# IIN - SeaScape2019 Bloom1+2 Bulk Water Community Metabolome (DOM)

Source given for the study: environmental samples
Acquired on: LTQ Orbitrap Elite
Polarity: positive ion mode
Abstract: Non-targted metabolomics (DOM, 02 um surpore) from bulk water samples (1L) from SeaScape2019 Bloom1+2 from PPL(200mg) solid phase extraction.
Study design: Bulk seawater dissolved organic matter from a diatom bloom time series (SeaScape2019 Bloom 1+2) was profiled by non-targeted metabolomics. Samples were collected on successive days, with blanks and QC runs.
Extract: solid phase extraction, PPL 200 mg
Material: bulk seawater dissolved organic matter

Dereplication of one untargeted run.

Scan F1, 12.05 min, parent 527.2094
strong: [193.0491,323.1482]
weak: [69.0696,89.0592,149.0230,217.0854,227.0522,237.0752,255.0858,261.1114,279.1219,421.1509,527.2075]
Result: The ion is C25H35O12+. Another ion of the same compound would help confirm this.
Fragment ions: 89.0592: C4H9O2+ | 149.0230: C8H5O3+ | 193.0491: C10H9O4+ | 217.0854: C13H13O3+ | 255.0858: C12H15O6+ | 261.1114: C15H17O4+ | 279.1219: C15H19O5+ | 323.1482: C17H23O6+ | 527.2075: C25H35O12+ (precursor)

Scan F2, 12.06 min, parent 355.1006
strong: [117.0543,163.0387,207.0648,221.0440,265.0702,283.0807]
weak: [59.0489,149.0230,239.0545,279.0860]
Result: The ion is C16H19O9+.
Fragment ions: 117.0543: C5H9O3+ | 149.0230: C8H5O3+ | 163.0387: C9H7O3+ | 207.0648: C11H11O4+ | 221.0440: C11H9O5+ | 265.0702: C13H13O6+ (C3H6O3 lost) | 279.0860: C14H15O6+ (C2H4O3 lost) | 283.0807: C13H15O7+ (C3H4O2 lost)

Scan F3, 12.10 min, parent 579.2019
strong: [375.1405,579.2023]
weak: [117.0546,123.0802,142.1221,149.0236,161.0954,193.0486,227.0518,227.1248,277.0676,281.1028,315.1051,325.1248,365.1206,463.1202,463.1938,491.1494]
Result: Ion C26H36NaO13+, likely [M+Na]+ of C26H36O13; structure open.
Fragment ions: 193.0486: C10H9O4+ | 227.0518: C8H12NaO6+ | 277.0676: C12H14NaO6+ | 325.1248: C14H22NaO7+ | 375.1405: C18H24NaO7+ | 463.1202: C20H24NaO11+ | 579.2023: C26H36NaO13+ (precursor)

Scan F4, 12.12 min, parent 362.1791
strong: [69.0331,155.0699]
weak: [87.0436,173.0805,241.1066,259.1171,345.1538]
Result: Ion C16H28NO8+, likely [M+NH4]+ of C16H24O8; structure open.
Possible structures for C16H24O8 [M+NH4]+ (probability): CC1CC(=O)OC(C)CC(=O)OC(C)CC(=O)OC(C)CC(=O)O1: 0.48 | CC=CC(=O)OC(C)CC(=O)OC(C)CC(=O)OC(C)CC(=O)O (in silico): 0.03 | other: 0.49
Fragment ions: 69.0331: C4H5O+ | 87.0436: C4H7O2+ | 155.0699: C8H11O3+ | 173.0805: C8H13O4+ | 241.1066: C12H17O5+ | 259.1171: C12H19O6+ | 345.1538: C16H25O8+ (NH3 lost)

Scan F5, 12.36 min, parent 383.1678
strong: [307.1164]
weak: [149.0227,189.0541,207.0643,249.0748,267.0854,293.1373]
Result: Ion C19H27O8+, likely [M+H]+ of C19H26O8; structure open.
Fragment ions: 149.0227: C8H5O3+ | 189.0541: C11H9O3+ | 207.0643: C11H11O4+ | 249.0748: C13H13O5+ | 267.0854: C13H15O6+ | 307.1164: C16H19O6+ (C3H8O2 lost)
